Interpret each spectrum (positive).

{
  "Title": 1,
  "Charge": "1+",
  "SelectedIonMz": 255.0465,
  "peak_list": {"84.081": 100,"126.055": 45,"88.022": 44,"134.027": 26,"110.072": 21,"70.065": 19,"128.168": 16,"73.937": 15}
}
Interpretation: Ion C7H15N2O4S2+, likely [M+H]+ of C7H14N2O4S2; structure open. Likely class: Carboxylic acids and derivatives. Elutes at 12.9 min. CE 50.
Chance of each structure for C7H14N2O4S2 [M+H]+: Djenkolic Acid, NC(CSCSCC(N)C(=O)O)C(=O)O: 45%; NC(CCSSCC(N)C(=O)O)C(=O)O: 7%; not listed: 48%
Peak assignments: m/z 134.027 C4H8NO2S+ (loss of C3H7NO2S); m/z 126.055 C6H8NO2+ (loss of CH7NO2S2); m/z 88.022 C3H6NS+ (loss of C4H9NO4S); m/z 84.081 C5H10N+ (loss of C2H5NO4S2); m/z 70.065 C4H8N+ (loss of C3H7NO4S2)

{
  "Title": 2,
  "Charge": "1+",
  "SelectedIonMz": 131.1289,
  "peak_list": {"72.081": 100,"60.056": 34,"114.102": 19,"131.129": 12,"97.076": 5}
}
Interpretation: C5H14N4, seen as [M+H]+; assigned to Agmatine, N=C(N)NCCCCN. Likely class: Organonitrogen compounds. Elutes at 13.2 min. CE 50.
Chance of each structure for C5H14N4 [M+H]+: Agmatine, N=C(N)NCCCCN: 95%; not listed: 5%
Peak assignments: m/z 131.129 C5H15N4+ precursor; m/z 114.102 C5H12N3+ (loss of NH3); m/z 72.081 C4H10N+ from *CCCCN

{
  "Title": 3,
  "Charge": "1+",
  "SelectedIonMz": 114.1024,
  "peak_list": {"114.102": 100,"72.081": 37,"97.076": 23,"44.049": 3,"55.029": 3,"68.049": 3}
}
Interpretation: Ion formula C5H12N3+; adduct and structure open. Elutes at 13.2 min. CE 50.
Peak assignments: m/z 114.102 C5H12N3+ precursor; m/z 97.076 C5H9N2+ (loss of NH3); m/z 72.081 C4H10N+ (loss of CH2N2); m/z 68.049 C4H6N+ (loss of CH6N2); m/z 55.029 C2H3N2+ (loss of C3H9N); m/z 44.049 C2H6N+ (loss of C3H6N2)

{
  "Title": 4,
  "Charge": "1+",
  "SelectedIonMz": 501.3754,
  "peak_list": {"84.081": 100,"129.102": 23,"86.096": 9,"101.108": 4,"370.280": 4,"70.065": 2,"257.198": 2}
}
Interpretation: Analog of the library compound (CC(C)CC(N)C(=O)NC(CO)C(=O)NC(CCCCN)C(=O)NC(CC(C)C)C(N)=O); mass difference +42.0470, +C3H6. Formula C24H48N6O5, [M+H]+. The scaffold is a hypothesis. Elutes at 13.6 min. CE 50.
Peak assignments: m/z 129.102 C6H13N2O+; m/z 101.108 C5H13N2+; m/z 86.096 C5H12N+; m/z 84.081 C5H10N+

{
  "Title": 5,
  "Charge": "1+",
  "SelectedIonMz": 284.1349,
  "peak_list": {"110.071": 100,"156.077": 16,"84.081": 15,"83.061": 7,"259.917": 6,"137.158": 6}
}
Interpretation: Ion C11H18N5O4+, likely [M+H]+ of C11H17N5O4; structure open. Elutes at 13.6 min. CE 50.
Peak assignments: m/z 156.077 C6H10N3O2+ (loss of C5H8N2O2); m/z 110.071 C5H8N3+ (loss of C6H10N2O4); m/z 84.081 C5H10N+; m/z 83.061 C4H7N2+

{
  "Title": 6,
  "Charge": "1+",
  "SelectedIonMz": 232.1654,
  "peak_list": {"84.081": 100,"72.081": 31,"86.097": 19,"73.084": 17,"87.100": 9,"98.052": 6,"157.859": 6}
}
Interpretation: Ion formula C10H22N3O3+; adduct and structure open. Likely class: Carboxylic acids and derivatives. Elutes at 13.8 min. CE 50.
Peak assignments: m/z 86.097 C5H12N+ (loss of C5H10N2O3); m/z 84.081 C5H10N+ (loss of C5H12N2O3); m/z 72.081 C4H10N+ (loss of C6H12N2O3)

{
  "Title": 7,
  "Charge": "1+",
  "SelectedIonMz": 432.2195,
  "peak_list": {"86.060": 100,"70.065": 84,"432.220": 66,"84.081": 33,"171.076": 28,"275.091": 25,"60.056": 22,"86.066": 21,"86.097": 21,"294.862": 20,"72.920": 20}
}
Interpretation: Ion formula C16H30N7O7+; adduct and structure open. Another ion of the same compound would help confirm this. Elutes at 14.2 min. CE 50.
Peak assignments: m/z 432.220 C16H30N7O7+ precursor; m/z 171.076 C7H11N2O3+; m/z 86.097 C5H12N+; m/z 86.060 C4H8NO+; m/z 84.081 C5H10N+; m/z 70.065 C4H8N+

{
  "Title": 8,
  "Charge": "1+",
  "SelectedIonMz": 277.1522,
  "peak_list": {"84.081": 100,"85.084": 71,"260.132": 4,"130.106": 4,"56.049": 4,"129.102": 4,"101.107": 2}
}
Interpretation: Ion formula C13H22N2NaO3+; adduct and structure open. Another ion of the same compound would help confirm this. Elutes at 14.5 min. CE 50.
Peak assignments: m/z 84.081 C5H10N+ (loss of C8H12NNaO3)

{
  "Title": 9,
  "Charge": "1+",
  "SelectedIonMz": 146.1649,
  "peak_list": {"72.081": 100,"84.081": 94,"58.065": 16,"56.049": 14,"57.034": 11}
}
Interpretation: Ion C7H20N3+, likely [M+H]+ of C7H19N3; structure open. Likely class: Organonitrogen compounds. Elutes at 14.6 min. CE 50.
Chance of each structure for C7H19N3 [M+H]+: spermidine, NCCCCNCCCN: 30%; N'-[2-(dimethylamino)ethyl]propane-1,3-diamine, CN(C)CCNCCCN: 8%; not listed: 62%
Peak assignments: m/z 72.081 C4H10N+ (loss of C3H10N2); m/z 58.065 C3H8N+ (loss of C4H12N2); m/z 56.049 C3H6N+ (loss of C4H14N2)

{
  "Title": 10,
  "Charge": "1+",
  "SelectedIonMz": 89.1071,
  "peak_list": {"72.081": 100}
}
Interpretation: Ion C4H13N2+, likely [M+H]+ of C4H12N2; structure open. Likely class: Organonitrogen compounds. Elutes at 14.6 min. CE 50.
Chance of each structure for C4H12N2 [M+H]+: Putrescine, NCCCCN: 37%; N-Ethylethylenediamine, CCNCCN: 6%; 1,1-Dimethylethylenediamine, CN(C)CCN: 5%; not listed: 52%
Peak assignments: m/z 72.081 C4H10N+ (loss of NH3)

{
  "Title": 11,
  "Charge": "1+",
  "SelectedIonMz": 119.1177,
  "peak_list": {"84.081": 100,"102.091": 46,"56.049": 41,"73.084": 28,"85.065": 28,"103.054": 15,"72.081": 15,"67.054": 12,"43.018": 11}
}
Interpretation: Ion C5H15N2O+, likely [M+H]+ of C5H14N2O; structure open. Elutes at 14.9 min. CE 50.
Chance of each structure for C5H14N2O [M+H]+: 3-Hydroxycadaverine, NCCC(O)CCN: 10%; 1,4-diaminopentan-3-ol, CC(N)C(O)CCN: 4%; not listed: 86%
Peak assignments: m/z 102.091 C5H12NO+ (loss of NH3); m/z 84.081 C5H10N+ (loss of H2O + NH3); m/z 72.081 C4H10N+ (loss of CH5NO); m/z 56.049 C3H6N+ (loss of C2H9NO); m/z 43.018 C2H3O+ (loss of C3H12N2)

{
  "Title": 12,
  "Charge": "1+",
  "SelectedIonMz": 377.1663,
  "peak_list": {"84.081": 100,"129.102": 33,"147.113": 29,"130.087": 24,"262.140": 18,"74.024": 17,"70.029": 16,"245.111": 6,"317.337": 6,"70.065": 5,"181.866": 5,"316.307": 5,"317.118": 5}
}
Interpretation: Ion C14H25N4O8+, likely [M+H]+ of C14H24N4O8; structure open. Elutes at 14.9 min. CE 50.
Peak assignments: m/z 262.140 C10H20N3O5+ (loss of C4H5NO3); m/z 147.113 C6H15N2O2+; m/z 130.087 C6H12NO2+; m/z 129.102 C6H13N2O+; m/z 84.081 C5H10N+; m/z 74.024 C2H4NO2+; m/z 70.065 C4H8N+; m/z 70.029 C3H4NO+

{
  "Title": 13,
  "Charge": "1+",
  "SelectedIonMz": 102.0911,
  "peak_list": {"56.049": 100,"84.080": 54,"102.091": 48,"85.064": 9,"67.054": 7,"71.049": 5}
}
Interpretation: Ion formula C5H12NO+; adduct and structure open. Elutes at 14.9 min. CE 50.
Peak assignments: m/z 102.091 C5H12NO+ precursor; m/z 85.064 C5H9O+ (loss of NH3); m/z 84.080 C5H10N+ (loss of H2O); m/z 71.049 C4H7O+ (loss of CH5N); m/z 67.054 C5H7+ (loss of H2O + NH3); m/z 56.049 C3H6N+ (loss of C2H6O)

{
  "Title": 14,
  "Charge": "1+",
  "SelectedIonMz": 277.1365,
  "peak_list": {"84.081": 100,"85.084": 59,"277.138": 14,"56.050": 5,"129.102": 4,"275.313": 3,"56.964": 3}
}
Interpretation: Ion C9H22N2NaO6+, likely [M+Na]+ of C9H22N2O6; structure open. Another ion of the same compound would help confirm this. Elutes at 15.1 min. CE 50.
Peak assignments: m/z 277.138 C9H22N2NaO6+ precursor; m/z 84.081 C5H10N+ (loss of C4H12NNaO6); m/z 56.050 C3H6N+

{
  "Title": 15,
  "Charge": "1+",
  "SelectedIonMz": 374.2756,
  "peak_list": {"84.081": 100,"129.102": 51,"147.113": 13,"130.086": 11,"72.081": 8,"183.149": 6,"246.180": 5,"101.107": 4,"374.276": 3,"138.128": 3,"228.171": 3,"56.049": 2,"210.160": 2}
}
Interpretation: Ion formula C17H36N5O4+; adduct and structure open. Likely class: Polypeptides. Elutes at 16.0 min. CE 50.
Peak assignments: m/z 374.276 C17H36N5O4+ precursor; m/z 246.180 C11H24N3O3+ (loss of C6H12N2O); m/z 183.149 C10H19N2O+ (loss of C7H17N3O3); m/z 147.113 C6H15N2O2+; m/z 130.086 C6H12NO2+; m/z 129.102 C6H13N2O+; m/z 101.107 C5H13N2+; m/z 84.081 C5H10N+; m/z 72.081 C4H10N+

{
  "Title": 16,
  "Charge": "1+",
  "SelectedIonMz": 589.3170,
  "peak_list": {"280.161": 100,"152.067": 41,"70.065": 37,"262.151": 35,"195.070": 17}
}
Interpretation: Ion C24H42N10NaO6+, likely [2M+Na]+ of C12H21N5O3; structure open. Likely class: Carboxylic acids and derivatives. Another ion of the same compound would help confirm this. Elutes at 17.1 min. CE 50.
Peak assignments: m/z 280.161 C9H22N5O5+; m/z 70.065 C4H8N+

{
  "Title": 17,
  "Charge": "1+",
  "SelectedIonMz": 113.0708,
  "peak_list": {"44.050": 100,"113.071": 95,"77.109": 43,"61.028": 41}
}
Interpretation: Ion formula C5H9N2O+; adduct and structure open. Elutes at 17.8 min. CE 50.
Peak assignments: m/z 113.071 C5H9N2O+ precursor; m/z 44.050 C2H6N+ (loss of C3H3NO)

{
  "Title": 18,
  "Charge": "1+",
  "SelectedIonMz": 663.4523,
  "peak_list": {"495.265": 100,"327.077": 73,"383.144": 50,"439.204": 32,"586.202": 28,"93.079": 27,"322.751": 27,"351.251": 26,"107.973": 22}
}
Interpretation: Ion formula C42H64O4P+; adduct and structure open. Likely class: Organic phosphoric acids and derivatives. Elutes at 18.6 min. CE 50.
Chance of each structure for C42H63O4P [M+H]+: Tris(2,4-di-tert-butylphenyl)phosphate, CC(C)(C)c1ccc(OP(=O)(Oc2ccc(C(C)(C)C)cc2C(C)(C)C)Oc2ccc(C(C)(C)C)cc2C(C)(C)C)c(C(C)(C)C)c1: 15%; not listed: 85%
Peak assignments: m/z 495.265 C30H40O4P+ (loss of C12H24); m/z 439.204 C26H32O4P+; m/z 327.077 C18H16O4P+

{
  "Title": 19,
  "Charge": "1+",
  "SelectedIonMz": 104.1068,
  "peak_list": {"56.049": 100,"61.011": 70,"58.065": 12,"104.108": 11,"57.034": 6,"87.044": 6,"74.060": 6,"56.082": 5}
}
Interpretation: Ion formula C5H14NO+; adduct and structure open. Likely class: Organonitrogen compounds. Elutes at 19.4 min. CE 50.
Peak assignments: m/z 104.108 C5H14NO+ precursor; m/z 74.060 C3H8NO+ (loss of C2H6); m/z 58.065 C3H8N+ (loss of C2H6O); m/z 57.034 C3H5O+ (loss of C2H9N); m/z 56.049 C3H6N+ (loss of C2H8O)

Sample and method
Organism: Escherichia coli
Mass spectrometer: Thermo Orbitrap Exploris 240
Time: 4 h
Treatment: untreated growth control
Material: culture supernatant
Strain: clinical isolate
Dataset: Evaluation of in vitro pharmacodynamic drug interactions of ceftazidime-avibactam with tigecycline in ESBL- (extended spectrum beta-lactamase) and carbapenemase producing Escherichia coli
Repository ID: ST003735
